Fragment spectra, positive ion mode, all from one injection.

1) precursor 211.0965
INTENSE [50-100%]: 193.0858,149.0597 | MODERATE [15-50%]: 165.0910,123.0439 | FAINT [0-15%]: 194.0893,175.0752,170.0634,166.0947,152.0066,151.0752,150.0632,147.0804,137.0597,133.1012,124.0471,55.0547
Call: Likely formula C11H14O4 ([M+H]+, ion C11H15O4+). Elutes at 140 s.
Peaks:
m/z 123.0439 C7H7O2+ (loss of C4H8O2)
m/z 133.1012 C10H13+ (loss of CH2O4)
m/z 149.0597 C9H9O2+ (loss of C2H6O2)
m/z 165.0910 C10H13O2+ (loss of CH2O2)
m/z 175.0752 C11H11O2+ (loss of 2 H2O)
m/z 193.0858 C11H13O3+ (loss of H2O)
Possible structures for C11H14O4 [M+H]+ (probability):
O=C(O)CCCCc1cc(O)cc(O)c1 (0.42)
5-34DiHydroxyPhenylValeric acid, O=C(O)CCCCc1ccc(O)c(O)c1 (0.08)
not listed (0.50)

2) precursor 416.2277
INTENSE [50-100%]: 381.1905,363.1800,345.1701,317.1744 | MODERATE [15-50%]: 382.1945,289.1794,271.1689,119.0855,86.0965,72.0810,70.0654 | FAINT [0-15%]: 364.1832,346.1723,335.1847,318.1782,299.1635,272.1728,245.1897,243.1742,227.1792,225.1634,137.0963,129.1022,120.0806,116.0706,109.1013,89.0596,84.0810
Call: Ion formula C20H34NO8+; adduct and structure open. Elutes at 129 s.
Peaks:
m/z 89.0596 C4H9O2+
m/z 109.1013 C8H13+
m/z 119.0855 C9H11+
m/z 137.0963 C9H13O+
m/z 225.1634 C17H21+
m/z 227.1792 C17H23+
m/z 243.1742 C17H23O+
m/z 245.1897 C17H25O+
m/z 271.1689 C18H23O2+
m/z 289.1794 C18H25O3+
m/z 299.1635 C19H23O3+
m/z 317.1744 C19H25O4+ (loss of CH9NO4)
m/z 335.1847 C19H27O5+ (loss of CH7NO3)
m/z 345.1701 C20H25O5+ (loss of H9NO3)
m/z 363.1800 C20H27O6+ (loss of 2 H2O + NH3)
m/z 381.1905 C20H29O7+ (loss of H2O + NH3)

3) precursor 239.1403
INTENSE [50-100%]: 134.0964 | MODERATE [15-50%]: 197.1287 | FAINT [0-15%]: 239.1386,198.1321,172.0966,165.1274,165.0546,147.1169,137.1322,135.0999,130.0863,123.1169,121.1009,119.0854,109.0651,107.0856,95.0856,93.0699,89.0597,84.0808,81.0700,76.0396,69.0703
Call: Likely formula C12H18N2O3 ([M+H]+, ion C12H19N2O3+). Class: Carboxylic acids and derivatives. Elutes at 151 s.
Peaks:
m/z 69.0703 C5H9+
m/z 76.0396 C2H6NO2+
m/z 84.0808 C5H10N+
m/z 123.1169 C9H15+
m/z 130.0863 C6H12NO2+
m/z 134.0964 C9H12N+
m/z 137.1322 C10H17+
m/z 165.0546 C9H9O3+ (loss of C3H10N2)
m/z 172.0966 C8H14NO3+ (loss of C4H5N)
m/z 197.1287 C10H17N2O2+ (loss of C2H2O)
m/z 239.1386 C12H19N2O3+ (precursor)
Possible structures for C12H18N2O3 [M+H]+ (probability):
CC(=O)NC(CCCCn1cccc1)C(=O)O (in silico) (0.20)
not listed (0.80)

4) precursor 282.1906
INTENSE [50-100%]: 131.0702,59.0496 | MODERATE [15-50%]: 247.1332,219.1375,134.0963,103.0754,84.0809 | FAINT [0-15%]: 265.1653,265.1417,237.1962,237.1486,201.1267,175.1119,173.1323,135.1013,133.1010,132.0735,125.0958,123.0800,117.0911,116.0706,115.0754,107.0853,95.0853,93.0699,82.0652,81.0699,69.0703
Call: Ion formula C12H28NO6+; adduct and structure open. This ion alone may not settle the call. Elutes at 148 s.
Peaks:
m/z 59.0496 C3H7O+
m/z 69.0703 C5H9+
m/z 81.0699 C6H9+
m/z 93.0699 C7H9+
m/z 95.0853 C7H11+
m/z 103.0754 C5H11O2+
m/z 107.0853 C8H11+
m/z 115.0754 C6H11O2+
m/z 117.0911 C6H13O2+
m/z 123.0800 C8H11O+
m/z 125.0958 C8H13O+
m/z 131.0702 C6H11O3+
m/z 133.1010 C10H13+
m/z 265.1653 C12H25O6+ (loss of NH3)

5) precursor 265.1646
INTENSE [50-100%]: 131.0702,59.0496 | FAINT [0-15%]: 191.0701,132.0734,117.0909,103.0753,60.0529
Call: Likely formula C12H24O6 ([M+H]+, ion C12H25O6+). Elutes at 148 s.
Peaks:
m/z 59.0496 C3H7O+
m/z 103.0753 C5H11O2+
m/z 131.0702 C6H11O3+
Possible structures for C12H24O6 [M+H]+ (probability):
CC(O)COC(C)COC(C)COC(C)C(=O)O (in silico) (0.16)
2-[2-(2-hydroxypropoxy)propoxy]propyl 2-hydroxypropanoate, CC(O)COC(C)COC(C)COC(=O)C(C)O (0.11)
CC(CO)OCC(C)OCC(C)OCC(O)C=O (0.03)
not listed (0.70)

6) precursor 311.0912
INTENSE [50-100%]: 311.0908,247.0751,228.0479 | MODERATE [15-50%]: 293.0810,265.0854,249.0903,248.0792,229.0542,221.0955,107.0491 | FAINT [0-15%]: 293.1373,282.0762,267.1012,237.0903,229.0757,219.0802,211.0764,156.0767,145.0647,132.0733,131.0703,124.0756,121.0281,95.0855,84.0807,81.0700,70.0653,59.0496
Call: Ion formula C18H15O5+; adduct and structure open. Elutes at 159 s.
Peaks:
m/z 59.0496 C3H7O+
m/z 81.0700 C6H9+
m/z 107.0491 C7H7O+
m/z 121.0281 C7H5O2+
m/z 145.0647 C10H9O+
m/z 211.0764 C14H11O2+
m/z 219.0802 C16H11O+ (loss of C2H4O4)
m/z 221.0955 C16H13O+ (loss of C2H2O4)
m/z 237.0903 C16H13O2+ (loss of C2H2O3)
m/z 247.0751 C17H11O2+ (loss of CH2O2 + H2O)
m/z 249.0903 C17H13O2+ (loss of CH2O3)
m/z 265.0854 C17H13O3+ (loss of CH2O2)
m/z 267.1012 C17H15O3+ (loss of CO2)
m/z 293.0810 C18H13O4+ (loss of H2O)
m/z 311.0908 C18H15O5+ (precursor)

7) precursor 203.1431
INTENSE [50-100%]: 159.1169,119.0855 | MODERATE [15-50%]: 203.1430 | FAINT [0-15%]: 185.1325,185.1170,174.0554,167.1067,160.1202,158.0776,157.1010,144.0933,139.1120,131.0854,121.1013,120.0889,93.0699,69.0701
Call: Ion formula C14H19O+; adduct and structure open. Elutes at 147 s.
Peaks:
m/z 119.0855 C9H11+ (loss of C5H8O)
m/z 159.1169 C12H15+ (loss of C2H4O)
m/z 203.1430 C14H19O+ (precursor)

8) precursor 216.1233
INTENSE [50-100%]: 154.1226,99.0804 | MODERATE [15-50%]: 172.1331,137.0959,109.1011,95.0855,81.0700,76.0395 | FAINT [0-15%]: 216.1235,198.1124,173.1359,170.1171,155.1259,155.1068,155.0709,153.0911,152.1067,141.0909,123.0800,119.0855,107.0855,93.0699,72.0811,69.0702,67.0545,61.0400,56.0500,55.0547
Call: Likely formula C10H17NO4 ([M+H]+, ion C10H18NO4+). Elutes at 128 s.
Peaks:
m/z 56.0500 C3H6N+
m/z 67.0545 C5H7+
m/z 69.0702 C5H9+
m/z 72.0811 C4H10N+
m/z 76.0395 C2H6NO2+
m/z 81.0700 C6H9+
m/z 93.0699 C7H9+
m/z 95.0855 C7H11+
m/z 99.0804 C6H11O+
m/z 107.0855 C8H11+
m/z 109.1011 C8H13+
m/z 119.0855 C9H11+ (loss of CH7NO4)
m/z 123.0800 C8H11O+ (loss of C2H7NO3)
m/z 137.0959 C9H13O+ (loss of CH5NO3)
m/z 141.0909 C8H13O2+ (loss of C2H5NO2)
m/z 152.1067 C9H14NO+ (loss of CH2O2 + H2O)
m/z 153.0911 C9H13O2+ (loss of CH5NO2)
m/z 154.1226 C9H16NO+ (loss of CH2O3)
m/z 155.0709 C8H11O3+ (loss of C2H7NO)
m/z 155.1068 C9H15O2+ (loss of CH3NO2)
m/z 170.1171 C9H16NO2+ (loss of CH2O2)
m/z 172.1331 C9H18NO2+ (loss of CO2)
m/z 198.1124 C10H16NO3+ (loss of H2O)
m/z 216.1235 C10H18NO4+ (precursor)

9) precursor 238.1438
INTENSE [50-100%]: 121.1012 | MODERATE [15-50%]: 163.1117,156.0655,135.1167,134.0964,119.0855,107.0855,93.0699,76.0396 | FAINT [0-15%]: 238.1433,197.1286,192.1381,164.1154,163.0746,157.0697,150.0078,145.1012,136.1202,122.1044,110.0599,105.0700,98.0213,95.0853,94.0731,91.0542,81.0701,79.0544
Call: Ion formula C13H20NO3+; adduct and structure open. Class: Carboxylic acids and derivatives. Elutes at 158 s.
Peaks:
m/z 76.0396 C2H6NO2+
m/z 93.0699 C7H9+
m/z 105.0700 C8H9+
m/z 107.0855 C8H11+
m/z 110.0599 C6H8NO+
m/z 119.0855 C9H11+
m/z 121.1012 C9H13+
m/z 134.0964 C9H12N+
m/z 135.1167 C10H15+
m/z 145.1012 C11H13+ (loss of C2H7NO3)
m/z 156.0655 C7H10NO3+ (loss of C6H10)
m/z 163.1117 C11H15O+ (loss of C2H5NO2)
m/z 192.1381 C12H18NO+ (loss of CH2O2)
m/z 238.1433 C13H20NO3+ (precursor)

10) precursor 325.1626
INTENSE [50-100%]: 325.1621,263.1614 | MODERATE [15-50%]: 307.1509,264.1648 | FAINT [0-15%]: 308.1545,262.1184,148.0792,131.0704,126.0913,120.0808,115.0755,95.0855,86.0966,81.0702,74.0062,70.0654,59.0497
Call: Likely formula C15H26O6 ([M+Na]+, ion C15H26NaO6+). Elutes at 146 s.
Peaks:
m/z 59.0497 C3H7O+
m/z 131.0704 C6H11O3+
m/z 263.1614 C14H24NaO3+ (loss of CH2O3)
m/z 307.1509 C15H24NaO5+ (loss of H2O)
m/z 325.1621 C15H26NaO6+ (precursor)

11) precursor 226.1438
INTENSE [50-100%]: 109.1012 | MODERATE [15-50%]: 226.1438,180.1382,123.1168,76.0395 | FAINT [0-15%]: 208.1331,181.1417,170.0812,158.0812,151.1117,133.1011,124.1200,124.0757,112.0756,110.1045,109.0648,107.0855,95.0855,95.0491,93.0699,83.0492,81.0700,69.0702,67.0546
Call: Ion formula C12H20NO3+; adduct and structure open. Elutes at 125 s.
Peaks:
m/z 67.0546 C5H7+
m/z 69.0702 C5H9+
m/z 76.0395 C2H6NO2+
m/z 81.0700 C6H9+
m/z 107.0855 C8H11+
m/z 109.1012 C8H13+
m/z 112.0756 C6H10NO+
m/z 123.1168 C9H15+
m/z 133.1011 C10H13+ (loss of C2H7NO3)
m/z 151.1117 C10H15O+ (loss of C2H5NO2)
m/z 158.0812 C7H12NO3+ (loss of C5H8)
m/z 170.0812 C8H12NO3+ (loss of C4H8)
m/z 180.1382 C11H18NO+ (loss of CH2O2)
m/z 226.1438 C12H20NO3+ (precursor)

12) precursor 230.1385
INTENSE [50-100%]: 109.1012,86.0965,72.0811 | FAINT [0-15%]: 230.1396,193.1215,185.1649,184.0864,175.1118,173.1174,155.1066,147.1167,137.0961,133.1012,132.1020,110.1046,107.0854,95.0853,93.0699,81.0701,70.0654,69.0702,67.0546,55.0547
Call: Likely formula C11H19NO4 ([M+H]+, ion C11H20NO4+). Elutes at 128 s.
Peaks:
m/z 55.0547 C4H7+
m/z 67.0546 C5H7+
m/z 72.0811 C4H10N+
m/z 86.0965 C5H12N+
m/z 95.0853 C7H11+
m/z 109.1012 C8H13+
m/z 132.1020 C6H14NO2+ (loss of C5H6O2)
m/z 133.1012 C10H13+ (loss of CH7NO4)
m/z 137.0961 C9H13O+ (loss of C2H7NO3)
m/z 155.1066 C9H15O2+ (loss of C2H5NO2)
m/z 230.1396 C11H20NO4+ (precursor)

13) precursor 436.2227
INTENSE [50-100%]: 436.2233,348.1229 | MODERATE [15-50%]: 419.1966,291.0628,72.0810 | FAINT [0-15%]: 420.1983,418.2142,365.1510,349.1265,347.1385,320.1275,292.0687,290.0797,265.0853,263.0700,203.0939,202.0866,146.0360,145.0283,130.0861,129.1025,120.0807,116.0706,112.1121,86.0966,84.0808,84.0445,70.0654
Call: Likely formula C25H29N3O4 ([M+H]+, ion C25H30N3O4+). Elutes at 149 s.
Peaks:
m/z 70.0654 C4H8N+
m/z 72.0810 C4H10N+
m/z 84.0808 C5H10N+
m/z 86.0966 C5H12N+
m/z 112.1121 C7H14N+
m/z 116.0706 C5H10NO2+
m/z 120.0807 C8H10N+
m/z 129.1025 C6H13N2O+
m/z 130.0861 C6H12NO2+
m/z 145.0283 C9H5O2+
m/z 146.0360 C9H6O2+•
m/z 202.0866 C12H12NO2+
m/z 203.0939 C12H13NO2+•
m/z 263.0700 C17H11O3+
m/z 265.0853 C17H13O3+
m/z 290.0797 C18H12NO3+
m/z 291.0628 C16H9N3O3+•
m/z 320.1275 C20H18NO3+
m/z 347.1385 C21H19N2O3+ (loss of C4H11NO)
m/z 348.1229 C21H18NO4+ (loss of C4H12N2)
m/z 365.1510 C21H21N2O4+ (loss of C4H9N)
m/z 418.2142 C25H28N3O3+ (loss of H2O)
m/z 419.1966 C25H27N2O4+ (loss of NH3)
m/z 436.2233 C25H30N3O4+ (precursor)
Possible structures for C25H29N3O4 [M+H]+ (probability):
Cadabicine, O=C1C=Cc2ccc(O)c(c2)Oc2ccc(cc2)C=CC(=O)NCCCNCCCCN1 (0.22)
O=C1C=Cc2ccc(cc2)Oc2cc(ccc2O)C=CC(=O)NCCCNCCCCN1 (in silico) (0.06)
not listed (0.72)

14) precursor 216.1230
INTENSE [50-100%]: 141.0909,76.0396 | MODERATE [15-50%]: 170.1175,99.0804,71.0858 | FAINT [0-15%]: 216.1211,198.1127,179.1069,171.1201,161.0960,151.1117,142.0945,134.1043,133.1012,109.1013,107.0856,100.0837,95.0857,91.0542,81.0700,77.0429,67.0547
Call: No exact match. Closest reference: 3-oxo-C8-homoserine lactone, CCCCCC(=O)CC(=O)NC1CCOC1=O ([M+H]+ 242.1387), shifted by -26.0157 (-C2H2). Ion C10H18NO4+, neutral C10H17NO4. Treat the relationship as a lead only. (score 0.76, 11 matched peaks). Elutes at 158 s.
Peaks:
m/z 67.0547 C5H7+
m/z 71.0858 C5H11+
m/z 76.0396 C2H6NO2+
m/z 95.0857 C7H11+
m/z 99.0804 C6H11O+
m/z 141.0909 C8H13O2+ (loss of C2H5NO2)
m/z 170.1175 C9H16NO2+ (loss of CH2O2)
m/z 198.1127 C10H16NO3+ (loss of H2O)
m/z 216.1211 C10H18NO4+ (precursor)

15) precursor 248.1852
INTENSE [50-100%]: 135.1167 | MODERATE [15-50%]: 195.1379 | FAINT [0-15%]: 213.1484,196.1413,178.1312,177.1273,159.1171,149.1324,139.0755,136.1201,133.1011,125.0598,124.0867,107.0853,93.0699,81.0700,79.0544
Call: Likely formula C12H22O4 ([M+NH4]+, ion C12H26NO4+). Elutes at 133 s.
Peaks:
m/z 133.1011 C10H13+
m/z 135.1167 C10H15+
m/z 149.1324 C11H17+ (loss of CH9NO4)
m/z 177.1273 C12H17O+ (loss of H9NO3)
m/z 195.1379 C12H19O2+ (loss of 2 H2O + NH3)
m/z 213.1484 C12H21O3+ (loss of H2O + NH3)

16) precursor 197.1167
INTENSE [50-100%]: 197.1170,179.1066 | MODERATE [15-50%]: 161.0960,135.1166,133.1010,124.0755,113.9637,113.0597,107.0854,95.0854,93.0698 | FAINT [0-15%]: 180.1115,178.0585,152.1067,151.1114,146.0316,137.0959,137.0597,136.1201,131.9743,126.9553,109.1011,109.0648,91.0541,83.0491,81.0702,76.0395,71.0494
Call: C11H16O3, [M+H]+: Loliolide or an isomer (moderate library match). CC1(C)CC(O)CC2(C)OC(=O)C=C12. Belongs to Benzofurans. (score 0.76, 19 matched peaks). Elutes at 150 s.
Peaks:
m/z 81.0702 C6H9+
m/z 83.0491 C5H7O+
m/z 91.0541 C7H7+
m/z 93.0698 C7H9+
m/z 95.0854 C7H11+
m/z 107.0854 C8H11+ (loss of C3H6O3)
m/z 109.0648 C7H9O+ (loss of C4H8O2)
m/z 109.1011 C8H13+ (loss of C3H4O3)
m/z 113.0597 C6H9O2+ (loss of C5H8O)
m/z 133.1010 C10H13+ (loss of CH2O2 + H2O)
m/z 135.1166 C10H15+ (loss of CH2O3)
m/z 137.0597 C8H9O2+ (loss of C3H8O)
m/z 137.0959 C9H13O+ (loss of C2H4O2)
m/z 151.1114 C10H15O+ (loss of CH2O2)
m/z 161.0960 C11H13O+ (loss of 2 H2O)
m/z 179.1066 C11H15O2+ (loss of H2O)
m/z 197.1170 C11H17O3+ (precursor)

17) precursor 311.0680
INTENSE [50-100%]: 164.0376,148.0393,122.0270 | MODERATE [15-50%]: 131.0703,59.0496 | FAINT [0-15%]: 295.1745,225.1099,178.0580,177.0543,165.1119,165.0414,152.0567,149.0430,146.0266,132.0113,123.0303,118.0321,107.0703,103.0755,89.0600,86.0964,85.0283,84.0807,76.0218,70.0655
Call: Likely formula C13H14N2O5S ([M+H]+, ion C13H15N2O5S+). Class: Carboxylic acids and derivatives. Elutes at 139 s.
Peaks:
m/z 59.0496 C3H7O+
m/z 70.0655 C4H8N+
m/z 76.0218 C2H6NS+
m/z 89.0600 C4H9O2+
m/z 103.0755 C5H11O2+
m/z 118.0321 C4H8NOS+
m/z 122.0270 C3H8NO2S+
m/z 131.0703 C6H11O3+
m/z 132.0113 C4H6NO2S+
m/z 146.0266 C5H8NO2S+
m/z 148.0393 C8H6NO2+
m/z 164.0376 C5H10NO3S+

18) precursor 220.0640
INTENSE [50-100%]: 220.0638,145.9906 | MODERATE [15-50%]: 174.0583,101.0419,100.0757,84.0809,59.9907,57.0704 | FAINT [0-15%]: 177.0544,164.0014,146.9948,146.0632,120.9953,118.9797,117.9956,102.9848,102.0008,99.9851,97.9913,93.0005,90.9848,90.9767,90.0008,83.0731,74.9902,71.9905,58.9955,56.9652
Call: Likely formula C8H13NO4S ([M+H]+, ion C8H14NO4S+). Elutes at 144 s.
Peaks:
m/z 57.0704 C4H9+
m/z 58.9955 C2H3S+
m/z 59.9907 CH2NS+
m/z 71.9905 C2H2NS+
m/z 74.9902 C2H3OS+
m/z 84.0809 C5H10N+
m/z 90.0008 C2H4NOS+
m/z 90.9848 C2H3O2S+
m/z 99.9851 C3H2NOS+
m/z 100.0757 C5H10NO+
m/z 101.0419 C5H9S+
m/z 102.0008 C3H4NOS+
m/z 102.9848 C3H3O2S+
m/z 117.9956 C3H4NO2S+
m/z 118.9797 C3H3O3S+
m/z 120.9953 C3H5O3S+ (loss of C5H9NO)
m/z 145.9906 C4H4NO3S+ (loss of C4H10O)
m/z 146.0632 C6H12NOS+ (loss of C2H2O3)
m/z 164.0014 C4H6NO4S+ (loss of C4H8)
m/z 174.0583 C7H12NO2S+ (loss of CH2O2)
m/z 220.0638 C8H14NO4S+ (precursor)

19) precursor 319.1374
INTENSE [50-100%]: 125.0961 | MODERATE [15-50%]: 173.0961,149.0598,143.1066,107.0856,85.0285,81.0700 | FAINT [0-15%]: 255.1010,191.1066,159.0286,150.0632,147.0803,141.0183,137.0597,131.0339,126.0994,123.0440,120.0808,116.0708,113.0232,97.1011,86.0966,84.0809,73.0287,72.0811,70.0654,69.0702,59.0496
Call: Ion formula C14H23O8+; adduct and structure open. Elutes at 126 s.
Peaks:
m/z 73.0287 C3H5O2+
m/z 81.0700 C6H9+
m/z 85.0285 C4H5O2+
m/z 107.0856 C8H11+
m/z 113.0232 C5H5O3+
m/z 123.0440 C7H7O2+
m/z 125.0961 C8H13O+
m/z 131.0339 C5H7O4+
m/z 141.0183 C6H5O4+
m/z 143.1066 C8H15O2+
m/z 147.0803 C10H11O+
m/z 149.0598 C9H9O2+
m/z 159.0286 C6H7O5+
m/z 173.0961 C12H13O+
m/z 191.1066 C12H15O2+

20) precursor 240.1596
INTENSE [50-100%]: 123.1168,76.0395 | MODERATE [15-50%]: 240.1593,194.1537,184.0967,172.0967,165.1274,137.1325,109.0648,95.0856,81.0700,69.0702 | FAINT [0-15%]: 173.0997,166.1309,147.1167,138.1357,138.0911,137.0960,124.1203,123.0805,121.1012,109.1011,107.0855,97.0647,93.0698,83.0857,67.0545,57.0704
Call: Likely formula C13H21NO3 ([M+H]+, ion C13H22NO3+). Class: Carboxylic acids and derivatives. Elutes at 138 s.
Peaks:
m/z 57.0704 C4H9+
m/z 67.0545 C5H7+
m/z 69.0702 C5H9+
m/z 76.0395 C2H6NO2+
m/z 81.0700 C6H9+
m/z 83.0857 C6H11+
m/z 93.0698 C7H9+
m/z 95.0856 C7H11+
m/z 97.0647 C6H9O+
m/z 107.0855 C8H11+
m/z 109.0648 C7H9O+
m/z 109.1011 C8H13+
m/z 121.1012 C9H13+
m/z 123.0805 C8H11O+
m/z 123.1168 C9H15+
m/z 137.0960 C9H13O+
m/z 137.1325 C10H17+
m/z 138.0911 C8H12NO+
m/z 147.1167 C11H15+ (loss of C2H7NO3)
m/z 165.1274 C11H17O+ (loss of C2H5NO2)
m/z 172.0967 C8H14NO3+ (loss of C5H8)
m/z 184.0967 C9H14NO3+ (loss of C4H8)
m/z 194.1537 C12H20NO+ (loss of CH2O2)
m/z 240.1593 C13H22NO3+ (precursor)
Possible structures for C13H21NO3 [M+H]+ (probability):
CC(C)=CCCC(C)=CCC(=O)NCC(=O)O (in silico) (0.10)
C=C(C)C(CC=C(C)C)CC(=O)NCC(=O)O (in silico) (0.04)
not listed (0.86)

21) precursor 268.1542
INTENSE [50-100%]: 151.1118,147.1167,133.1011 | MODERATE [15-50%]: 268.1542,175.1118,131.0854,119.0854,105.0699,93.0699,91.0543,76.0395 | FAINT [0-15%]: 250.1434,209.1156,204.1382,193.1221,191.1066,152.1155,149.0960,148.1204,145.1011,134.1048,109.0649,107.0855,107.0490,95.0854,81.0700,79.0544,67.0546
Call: Likely formula C14H21NO4 ([M+H]+, ion C14H22NO4+). Class: Carboxylic acids and derivatives. Elutes at 152 s.
Peaks:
m/z 67.0546 C5H7+
m/z 76.0395 C2H6NO2+
m/z 79.0544 C6H7+
m/z 81.0700 C6H9+
m/z 91.0543 C7H7+
m/z 93.0699 C7H9+
m/z 95.0854 C7H11+
m/z 105.0699 C8H9+
m/z 107.0490 C7H7O+
m/z 107.0855 C8H11+
m/z 109.0649 C7H9O+
m/z 119.0854 C9H11+
m/z 131.0854 C10H11+
m/z 133.1011 C10H13+
m/z 145.1011 C11H13+
m/z 147.1167 C11H15+
m/z 149.0960 C10H13O+
m/z 151.1118 C10H15O+
m/z 175.1118 C12H15O+ (loss of C2H7NO3)
m/z 191.1066 C12H15O2+ (loss of C2H7NO2)
m/z 193.1221 C12H17O2+ (loss of C2H5NO2)
m/z 204.1382 C13H18NO+ (loss of CH2O2 + H2O)
m/z 250.1434 C14H20NO3+ (loss of H2O)
m/z 268.1542 C14H22NO4+ (precursor)
Possible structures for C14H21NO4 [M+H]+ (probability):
CCC=CCC1C(=O)CCC1CC(=O)NCC(=O)O (in silico) (0.20)
not listed (0.80)

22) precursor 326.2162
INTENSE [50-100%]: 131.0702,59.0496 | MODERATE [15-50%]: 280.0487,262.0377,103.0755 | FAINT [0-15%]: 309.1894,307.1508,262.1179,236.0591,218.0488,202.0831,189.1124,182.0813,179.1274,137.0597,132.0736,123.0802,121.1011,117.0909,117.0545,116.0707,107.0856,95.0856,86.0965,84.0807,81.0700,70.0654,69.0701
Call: Likely formula C14H28O7 ([M+NH4]+, ion C14H32NO7+). Elutes at 158 s.
Peaks:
m/z 59.0496 C3H7O+
m/z 81.0700 C6H9+
m/z 95.0856 C7H11+
m/z 103.0755 C5H11O2+
m/z 117.0545 C5H9O3+
m/z 117.0909 C6H13O2+
m/z 131.0702 C6H11O3+
m/z 137.0597 C8H9O2+
m/z 309.1894 C14H29O7+ (loss of NH3)

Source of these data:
Source: Mus musculus
Instrument: Q Exactive
Study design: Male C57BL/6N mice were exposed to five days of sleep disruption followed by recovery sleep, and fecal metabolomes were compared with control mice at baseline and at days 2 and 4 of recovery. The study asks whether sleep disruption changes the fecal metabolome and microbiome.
Material: feces
Strain: C57BL/6N
Method: C18 UHPLC, Q Exactive, positive mode
Title: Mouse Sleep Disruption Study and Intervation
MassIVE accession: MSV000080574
